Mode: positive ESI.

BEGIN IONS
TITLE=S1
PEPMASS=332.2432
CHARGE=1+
237.1849 100 C15H25O2+ loss of C2H9NO3
205.1588 99 C14H21O+
187.1481 95 C14H19+
95.0855 27 C7H11+
121.1012 25 C9H13+
81.0698 25 C6H9+
109.1012 19 C8H13+
251.1642 15 C15H23O3+ loss of C2H11NO2
189.1638 15 C14H21+
139.0753 14 C8H11O2+
283.1904 13 C16H27O4+ loss of CH7NO
207.1744 12 C14H23O+
233.1536 11 C15H21O2+ loss of C2H13NO3
163.1482 9 C12H19+
107.0855 9 C8H11+
67.0542 8 C5H7+
145.1012 8 C11H13+
125.0598 8 C7H9O2+
131.0856 7 C10H11+
239.2005 7 C15H27O2+ loss of C2H7NO3
269.1748 7 C15H25O4+ loss of C2H9NO
119.0855 6 C9H11+
END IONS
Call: Composition C17H34NO5+; not identified further. Confidence 1.00. Retention time: 577 s.

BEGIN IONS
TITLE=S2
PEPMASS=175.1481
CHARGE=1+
119.0853 100 C9H11+ loss of C4H8
175.1479 94 C13H19+ (precursor)
133.1010 62 C10H13+ loss of C3H6
105.0696 61 C8H9+ loss of C5H10
91.0540 51 C7H7+ loss of C6H12
147.1167 35 C11H15+ loss of C2H4
147.0803 22
157.1010 18
81.0696 18 C6H9+ loss of C7H10
160.0882 15
93.0696 15 C7H9+ loss of C6H10
129.0697 15
95.0852 14 C7H11+ loss of C6H8
131.0853 14 C10H11+ loss of C3H8
142.0775 13
55.0541 12 C4H7+
79.0540 11 C6H7+ loss of C7H12
107.0853 11 C8H11+ loss of C5H8
117.0697 10 C9H9+ loss of C4H10
133.0646 10
69.0696 9 C5H9+
67.0540 8 C5H7+
END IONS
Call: Composition C13H19+; not identified further. Confidence 0.99. Retention time: 574 s.

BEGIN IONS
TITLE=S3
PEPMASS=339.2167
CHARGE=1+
275.1640 100 C17H23O3+ loss of C2H8O2
307.1902 69 C18H27O4+ loss of CH4O
289.1797 53 C18H25O3+ loss of CH6O2
151.1116 40 C10H15O+
95.0489 36 C6H7O+
95.0853 32 C7H11+
265.1797 32 C16H25O3+ loss of C3H6O2
233.1535 30 C15H21O2+
81.0696 28 C6H9+
83.0852 28 C6H11+
191.1064 28 C12H15O2+
109.1010 27 C8H13+
137.0959 27 C9H13O+
339.2155 24 C19H31O5+ (precursor)
107.0853 24 C8H11+
321.2422 23
119.0853 22 C9H11+
261.1847 22 C17H25O2+ loss of C2H6O3
71.0853 21 C5H11+
123.0801 21 C8H11O+
93.0696 20 C7H9+
99.0801 19 C6H11O+
END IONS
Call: Composition C19H31O5+; not identified further. Confidence 1.00. Retention time: 575 s.

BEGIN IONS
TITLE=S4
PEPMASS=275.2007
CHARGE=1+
233.1534 100 C15H21O2+ loss of C3H6
275.2003 92 C18H27O2+ (precursor)
135.0440 80 C8H7O2+
111.0440 52 C6H7O2+
81.0697 44 C6H9+
95.0854 37 C7H11+
67.0541 31 C5H7+
247.1691 30 C16H23O2+ loss of C2H4
133.1011 27 C10H13+
119.0854 27 C9H11+
105.0698 25 C8H9+
137.0596 24 C8H9O2+
145.1011 23 C11H13+
91.0541 23 C7H7+
93.0698 23 C7H9+
131.0855 21 C10H11+
79.0541 21 C6H7+
107.0854 20 C8H11+
121.1011 20 C9H13+
215.1429 19 C15H19O+ loss of C3H8O
257.1897 19 C18H25O+ loss of H2O
159.1168 18 C12H15+
END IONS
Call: Composition C18H27O2+; not identified further. Confidence 1.00. Retention time: 576 s.

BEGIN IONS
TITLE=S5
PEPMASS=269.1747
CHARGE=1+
111.0439 100 C6H7O2+
181.1584 99 C12H21O+ loss of C3H4O3
255.1587 58 C14H23O4+ loss of CH2
237.1481 51 C14H21O3+ loss of CH4O
83.0489 38 C5H7O+
209.1534 34 C13H21O2+ loss of C2H4O2
95.0853 33 C7H11+
121.1010 28 C9H13+
81.0697 27 C6H9+
163.1479 27 C12H19+
93.0697 25 C7H9+
107.0854 23 C8H11+
125.0595 16 C7H9O2+
69.0697 16 C5H9+
67.0541 15 C5H7+
173.1322 15 C13H17+ loss of C2H8O4
109.1010 13 C8H13+
97.0646 13 C6H9O+
79.0540 13 C6H7+
191.1428 12 C13H19O+ loss of C2H6O3
131.0854 12 C10H11+
149.1323 12 C11H17+
END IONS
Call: Composition C15H25O4+; not identified further. Confidence 1.00. Retention time: 578 s.

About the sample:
Acquired on: Orbitrap Fusion Lumos
Preparation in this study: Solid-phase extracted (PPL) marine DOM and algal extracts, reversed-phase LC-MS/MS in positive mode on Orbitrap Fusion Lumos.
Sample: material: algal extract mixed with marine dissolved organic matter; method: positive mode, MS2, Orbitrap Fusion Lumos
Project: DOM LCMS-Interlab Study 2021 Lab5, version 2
